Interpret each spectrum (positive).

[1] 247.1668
above 50% of base peak: 124.0870 [C6H10N3+] | 10-50%: 57.0707 [C4H9+] / 67.0548 [C5H7+] / 79.0547 [C6H7+] / 81.0704 [C6H9+] / 91.0542 [C7H7+] / 93.0701 [C7H9+] / 95.0858 [C7H11+] / 105.0702 [C8H9+] / 107.0859 [C8H11+] / 112.1120 [C7H14N+] / 121.1011 / 202.0849 / 245.2255 | below 10%: 69.0705 [C5H9+] / 84.0814 [C5H10N+] / 109.1012 [C8H13+] / 205.9194
Assignment: Composition C12H19N6+; not identified further. It comes off at 353 s.

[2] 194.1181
above 50% of base peak: 135.0441 [C8H7O2+] / 194.1171 [C11H16NO2+ precursor] | 10-50%: 57.0706 [C4H9+] / 58.0658 [C3H8N+] / 67.0549 [C5H7+] / 70.0657 [C4H8N+] / 72.0814 [C4H10N+] / 79.0547 [C6H7+] / 81.0703 [C6H9+] / 91.0546 [C7H7+] / 93.0702 [C7H9+] / 95.0858 [C7H11+] / 105.0701 [C8H9+] / 107.0495 [C7H7O+] / 112.1121 [C7H14N+] / 125.9641 | below 10%: 109.0649 [C7H9O+] / 136.0477
Assignment: Composition C11H16NO2+; not identified further. It comes off at 341 s.

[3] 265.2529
above 50% of base peak: 67.0548 [C5H7+] / 69.0704 [C5H9+] / 81.0703 [C6H9+] / 95.0858 [C7H11+] / 113.9640 / 265.2521 [C18H33O+ precursor] | 10-50%: 55.0549 [C4H7+] / 57.0705 [C4H9+] / 72.9376 / 79.0548 [C6H7+] / 83.0860 [C6H11+] / 84.9602 / 93.0703 [C7H9+] / 97.1016 [C7H13+] / 109.1013 [C8H13+] / 121.1013 [C9H13+] / 223.9394 / 263.2364
Assignment: Formula only (level 4): ion C18H33O+; adduct uncertain. It comes off at 371 s.

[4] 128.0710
above 50% of base peak: 84.0449 [C4H6NO+] | 10-50%: 57.0454 / 82.0656 [C5H8N+] / 84.0812 / 128.0706 [C6H10NO2+ precursor] | below 10%: 55.0185 / 55.0549 [C4H7+] / 56.0502 [C3H6N+] / 57.0342 [C3H5O+] / 67.9355 / 71.0497 / 81.0340 / 83.0607 / 84.9602 / 85.9458 / 100.0763 [C5H10NO+] / 110.0240 / 110.0603 [C6H8NO+]
Assignment: Level 3: related to the [M+H-H2O]+ ion of 5-aminopentanoate, NCCCCC(=O)O, with +CO (+27.9949 Da). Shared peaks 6, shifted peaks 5. Ion formula C6H10NO2+. Treat the relationship as a lead only. It comes off at 381 s.

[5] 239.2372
above 50% of base peak: 57.0706 [C4H9+] / 67.0548 [C5H7+] / 69.0704 [C5H9+] / 81.0704 [C6H9+] / 95.0859 [C7H11+] | 10-50%: 55.0549 [C4H7+] / 55.9351 / 71.0861 [C5H11+] / 79.0547 [C6H7+] / 83.0859 [C6H11+] / 84.9602 / 89.0602 / 93.0702 [C7H9+] / 109.1014 [C8H13+] / 123.1168 [C9H15+] / 185.9007 / 187.9169 / 215.9118
Assignment: Composition C16H31O+; not identified further. It comes off at 409 s.
Possible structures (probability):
hexadec-1-yn-3-ol, C#CC(O)CCCCCCCCCCCCC as [M+H]+, p=0.08
Palmitic acid, CCCCCCCCCCCCCCCC(=O)O as [M+H-H2O]+, p=0.06
not listed, p=0.86

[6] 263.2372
above 50% of base peak: 67.0548 [C5H7+] / 81.0704 [C6H9+] / 95.0859 [C7H11+] / 263.2368 [C18H31O+ precursor] | 10-50%: 55.0550 [C4H7+] / 57.0706 [C4H9+] / 69.0704 [C5H9+] / 79.0548 [C6H7+] / 84.9603 / 91.0546 [C7H7+] / 93.0703 [C7H9+] / 105.0702 [C8H9+] / 107.0857 [C8H11+] / 109.1014 [C8H13+] / 121.1012 [C9H13+] / 133.1012 [C10H13+] / 135.1168 [C10H15+] / 245.2260 [C18H29+]
Assignment: Composition C18H31O+; not identified further. It comes off at 392 s.

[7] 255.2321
above 50% of base peak: 55.0549 [C4H7+] / 57.0706 [C4H9+] / 69.0704 [C5H9+] / 81.0703 [C6H9+] / 83.0860 [C6H11+] / 84.9601 / 95.0858 [C7H11+] | 10-50%: 67.0549 [C5H7+] / 71.0860 [C5H11+] / 88.0759 / 93.0702 [C7H9+] / 97.1015 [C7H13+] / 107.0855 [C8H11+] / 109.1013 [C8H13+] / 121.1014 [C9H13+] / 135.1170 [C10H15+] / 140.0679 / 219.2111 [C16H27+]
Assignment: Composition C16H31O2+; not identified further. It comes off at 444 s.

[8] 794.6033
above 50% of base peak: 184.0732 | 10-50%: 86.0968 [C5H12N+] / 124.9998 | below 10%: 57.0706 [C4H9+] / 60.0815 [C3H10N+] / 67.0548 / 69.0705 / 71.0735 / 71.0861 / 81.0704 / 83.0860 / 95.0859 / 98.9845 / 104.1072 / 146.9816 [C2H5NaO4P+] / 185.0768
Assignment: Composition C44H86NNaO7P+; not identified further. Likely class: Glycerophospholipids. This ion alone may not settle the call. It comes off at 337 s.

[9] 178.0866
above 50% of base peak: 160.0755 [C10H10NO+] | 10-50%: 91.0545 [C7H7+] / 119.0492 [C8H7O+] / 132.0805 [C9H10N+] / 136.0482 / 155.9746 / 178.0854 [C10H12NO2+ precursor] | below 10%: 58.0658 [C3H8N+] / 79.0547 [C6H7+] / 81.0704 [C6H9+] / 93.0702 [C7H9+] / 95.0858 [C7H11+] / 96.9380 / 105.0701 [C8H9+] / 115.0543 [C9H7+] / 135.9264 / 137.0454 / 161.0794
Assignment: Composition C10H12NO2+; not identified further. It comes off at 343 s.

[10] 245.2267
above 50% of base peak: 81.0703 [C6H9+] / 93.0703 [C7H9+] / 245.2260 [C18H29+ precursor] | 10-50%: 67.0548 [C5H7+] / 69.0704 [C5H9+] / 79.0548 [C6H7+] / 91.0546 [C7H7+] / 95.0859 [C7H11+] / 105.0701 [C8H9+] / 107.0858 [C8H11+] / 109.1013 [C8H13+] / 112.0507 / 119.0857 [C9H11+] / 121.1013 [C9H13+] / 133.1012 [C10H13+] / 135.1167 [C10H15+] / 147.1166 [C11H15+] / 161.1321 [C12H17+]
Assignment: Level 4: C18H29+. It comes off at 433 s.

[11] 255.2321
above 50% of base peak: 55.0549 [C4H7+] / 57.0706 [C4H9+] / 67.0548 [C5H7+] / 69.0704 [C5H9+] / 81.0704 [C6H9+] / 83.0860 [C6H11+] / 84.9601 / 95.0860 [C7H11+] | 10-50%: 71.0861 [C5H11+] / 88.0761 / 93.0703 [C7H9+] / 97.1015 [C7H13+] / 107.0857 [C8H11+] / 109.1014 [C8H13+] / 121.1014 [C9H13+] / 135.1166 [C10H15+] / 149.1325 / 232.9274
Assignment: Composition C16H31O2+; not identified further. It comes off at 400 s.

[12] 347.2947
above 50% of base peak: 67.0548 [C5H7+] / 81.0703 [C6H9+] / 93.0702 [C7H9+] / 95.0859 [C7H11+] / 121.1012 [C9H13+] / 347.2937 [C23H39O2+ precursor] | 10-50%: 57.0706 [C4H9+] / 69.0702 [C5H9+] / 79.0547 [C6H7+] / 83.0860 [C6H11+] / 91.0544 [C7H7+] / 105.0700 [C8H9+] / 107.0856 [C8H11+] / 119.0857 [C9H11+] / 133.1013 [C10H13+] / 135.1170 [C10H15+] / 136.0482 / 149.1326 [C11H17+]
Assignment: Composition C23H39O2+; not identified further. It comes off at 417 s.

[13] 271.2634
above 50% of base peak: 57.0706 [C4H9+] / 271.2633 [C17H35O2+ precursor] | 10-50%: 55.0549 [C4H7+] / 67.0549 [C5H7+] / 69.0704 [C5H9+] / 71.0861 [C5H11+] / 81.0704 [C6H9+] / 83.0860 [C6H11+] / 84.9601 / 93.0698 [C7H9+] / 95.0859 [C7H11+] / 97.1014 [C7H13+] / 103.0757 [C5H11O2+] / 109.1011 [C8H13+] / 174.8997 / 190.8918 / 246.8810 / 248.9004
Assignment: C17H35O2+; most likely C17H34O2 as [M+H]+. No structure assigned. Likely class: Fatty Acyls. It comes off at 399 s.

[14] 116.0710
above 50% of base peak: 70.0657 [C4H8N+] / 114.0663 | 10-50%: 72.0813 [C4H10N+] / 114.0915 / 116.0707 [C5H10NO2+ precursor] | below 10%: 55.0549 [C4H7+] / 58.0658 / 59.0498 [C3H7O+] / 59.0736 / 68.0500 / 69.0705 / 71.0690 / 72.0449 / 72.9376 / 74.9381 / 79.0547 / 86.0717 / 87.0445 [C4H7O2+]
Assignment: C5H10NO2+; most likely C5H9NO2 as [M+H]+. No structure assigned. It comes off at 409 s.
Possible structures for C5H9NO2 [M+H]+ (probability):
Proline, O=C(O)C1CCCN1, p=0.49
2-imino-3-methylbutanoic acid, CC(C)C(=N)C(=O)O, p=0.04
2-(prop-1-enylamino)acetic acid, CC=CNCC(=O)O, p=0.03
not listed, p=0.44

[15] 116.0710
above 50% of base peak: 70.0657 [C4H8N+] / 114.0664 | 10-50%: 72.0813 [C4H10N+] / 116.0708 [C5H10NO2+ precursor] | below 10%: 55.0550 / 58.0658 / 59.0498 / 68.0501 / 71.0691 / 72.0450 / 72.9377 / 73.9382 / 74.9382 / 86.0717 / 87.0445 / 113.9639 / 114.0915
Assignment: C5H10NO2+; most likely C5H9NO2 as [M+H]+. No structure assigned. Likely class: Carboxylic acids and derivatives. It comes off at 375 s.
Possible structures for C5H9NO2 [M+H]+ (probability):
Proline, O=C(O)C1CCCN1, p=0.48
2-imino-3-methylbutanoic acid, CC(C)C(=N)C(=O)O, p=0.04
2-(prop-1-enylamino)acetic acid, CC=CNCC(=O)O, p=0.03
not listed, p=0.45

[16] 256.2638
above 50% of base peak: 256.2629 [C16H34NO+ precursor] | 10-50%: 57.0706 [C4H9+] / 69.0705 [C5H9+] / 81.0703 [C6H9+] / 88.0761 / 95.0858 [C7H11+] | below 10%: 55.0549 [C4H7+] / 67.0548 [C5H7+] / 71.0861 [C5H11+] / 83.0861 [C6H11+] / 93.0702 [C7H9+] / 102.0917 / 107.0856 [C8H11+] / 109.1015 [C8H13+] / 120.0037 / 140.0681 / 147.1166 / 186.9112
Assignment: Composition C16H34NO+; not identified further. It comes off at 344 s.

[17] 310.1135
above 50% of base peak: 67.0548 [C5H7+] / 69.0704 [C5H9+] / 81.0704 [C6H9+] / 95.0858 [C7H11+] / 274.0911 | 10-50%: 55.0550 [C4H7+] / 57.0705 [C4H9+] / 71.0860 [C5H11+] / 79.0549 [C6H7+] / 83.0859 [C6H11+] / 93.0701 [C7H9+] / 97.1014 [C7H13+] / 107.0857 [C8H11+] / 109.1015 [C8H13+] / 121.0282 [C7H5O2+] / 121.1014 [C9H13+] / 167.0335 [C8H7O4+] / 308.2617
Assignment: C11H20NO9+; most likely C11H19NO9 as [M+H]+. No structure assigned. It comes off at 437 s.
Possible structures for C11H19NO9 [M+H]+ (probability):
N-acetylneuraminate, CC(=O)NC1C(O)CC(O)(C(=O)O)OC1C(O)C(O)CO, p=0.30
Aceneuramic acid, CC(=O)NC(C(O)CC(=O)C(=O)O)C(O)C(O)C(O)CO, p=0.11
CC(=O)NC(C(O)C(O)CO)C1OC(O)(C(=O)O)CC1O, p=0.09
CC(=O)NC1C(C(=O)O)OC(C(O)C(O)CO)C(O)C1O, p=0.04
CC(=O)NC1C(O)CC(O)(C(=O)O)OC(C(O)CO)C1O, p=0.03
not listed, p=0.43

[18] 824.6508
above 50% of base peak: 184.0732 [C5H15NO4P+] | 10-50%: 86.0968 [C5H12N+] / 124.9998 [C2H6O4P+] | below 10%: 60.0815 [C3H10N+] / 71.0735 / 71.0861 / 98.9844 / 104.1073 / 146.9816 / 185.0767 / 756.5498
Assignment: C48H91NO7P+; most likely C48H90NO7P as [M+H]+. No structure assigned. It comes off at 337 s.

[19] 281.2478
above 50% of base peak: 55.0550 [C4H7+] / 57.0706 [C4H9+] / 69.0704 [C5H9+] / 81.0704 [C6H9+] / 83.0860 [C6H11+] / 95.0859 [C7H11+] / 97.1015 [C7H13+] | 10-50%: 67.0548 [C5H7+] / 71.0861 [C5H11+] / 79.0546 [C6H7+] / 93.0702 [C7H9+] / 107.0859 [C8H11+] / 109.1013 [C8H13+] / 111.1169 [C8H15+] / 121.1014 [C9H13+] / 135.1167 [C10H15+] / 245.2265 [C18H29+] / 263.2359
Assignment: Composition C18H33O2+; not identified further. It comes off at 440 s.

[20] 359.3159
above 50% of base peak: 57.0706 [C4H9+] / 67.0548 [C5H7+] / 71.0860 [C5H11+] / 81.0703 [C6H9+] / 95.0858 [C7H11+] / 341.3043 | 10-50%: 55.0548 [C4H7+] / 69.0705 [C5H9+] / 83.0859 [C6H11+] / 85.1015 [C6H13+] / 93.0702 [C7H9+] / 97.1014 [C7H13+] / 107.0855 [C8H11+] / 109.1013 [C8H13+] / 121.1013 [C9H13+] / 123.1165 [C9H15+] / 267.2669 / 342.3080
Assignment: C21H43O4+; most likely C21H42O4 as [M+H]+. No structure assigned. It comes off at 399 s.

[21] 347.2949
above 50% of base peak: 67.0548 [C5H7+] / 81.0703 [C6H9+] / 93.0703 [C7H9+] / 95.0859 [C7H11+] / 121.1014 [C9H13+] / 347.2938 [C23H39O2+ precursor] | 10-50%: 55.0549 [C4H7+] / 57.0705 [C4H9+] / 69.0705 [C5H9+] / 79.0546 [C6H7+] / 83.0858 [C6H11+] / 91.0546 [C7H7+] / 105.0702 [C8H9+] / 107.0858 [C8H11+] / 109.1017 [C8H13+] / 119.0858 [C9H11+] / 135.1170 [C10H15+] / 136.0482
Assignment: Composition C23H39O2+; not identified further. It comes off at 450 s.

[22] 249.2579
above 50% of base peak: 67.0548 [C5H7+] / 81.0703 [C6H9+] / 95.0859 [C7H11+] / 136.0482 | 10-50%: 55.0549 [C4H7+] / 69.0705 [C5H9+] / 79.0547 [C6H7+] / 83.0862 [C6H11+] / 84.9601 / 91.0545 / 93.0702 [C7H9+] / 105.0699 / 107.0857 [C8H11+] / 109.1014 [C8H13+] / 121.1012 [C9H13+] / 123.1167 [C9H15+] / 135.1169 [C10H15+] / 149.1325 [C11H17+]
Assignment: Composition C18H33+; not identified further. It comes off at 426 s.

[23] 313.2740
above 50% of base peak: 57.0706 [C4H9+] / 91.0546 [C7H7+] / 313.2736 [C19H37O3+ precursor] | 10-50%: 55.0549 [C4H7+] / 57.0341 [C3H5O+] / 67.0549 [C5H7+] / 69.0706 [C5H9+] / 71.0861 [C5H11+] / 81.0703 [C6H9+] / 83.0859 [C6H11+] / 85.1015 [C6H13+] / 95.0859 [C7H11+] / 97.1016 [C7H13+] / 105.0337 / 109.1015 [C8H13+] / 149.0231 / 149.0596 | below 10%: 84.9602
Assignment: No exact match. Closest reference: MG 22:0 ([M+H-H2O]+ 397.3676), shifted by -84.0939 (-C6H12). 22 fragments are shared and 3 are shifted. That gives C19H37O3+. The formula is firmer than the structure. It comes off at 433 s.

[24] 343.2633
above 50% of base peak: 343.2623 [C23H35O2+ precursor] | 10-50%: 57.0706 [C4H9+] / 67.0548 [C5H7+] / 69.0704 [C5H9+] / 79.0547 [C6H7+] / 81.0704 [C6H9+] / 91.0546 [C7H7+] / 93.0702 [C7H9+] / 95.0858 [C7H11+] / 105.0701 [C8H9+] / 107.0857 [C8H11+] / 109.1013 [C8H13+] / 119.0855 [C9H11+] / 121.1012 [C9H13+] / 131.0854 [C10H11+] / 133.1010 [C10H13+] / 145.1010 [C11H13+] / 341.3039
Assignment: Composition C23H35O2+; not identified further. It comes off at 413 s.

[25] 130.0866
above 50% of base peak: 84.0448 [C4H6NO+] / 86.0968 [C5H12N+] | 10-50%: 84.0812 [C5H10N+] | below 10%: 55.0550 / 56.0502 / 57.0454 / 69.0705 / 71.9299 / 78.9976 / 82.0656 [C5H8N+] / 85.0481 / 89.9402 / 97.0079 / 107.9505 / 122.0193 / 128.0706 / 130.0862 [C6H12NO2+ precursor]
Assignment: Composition C6H12NO2+; not identified further. It comes off at 447 s.

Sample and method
Species: Mus musculus
Mass spectrometer: Q Exactive Plus
Run details: intestine segment position: C; time: 10 days of treatment; treatment: benznidazole; material: large intestine tissue; health: acute Chagas disease (T. cruzi infected)
Dataset: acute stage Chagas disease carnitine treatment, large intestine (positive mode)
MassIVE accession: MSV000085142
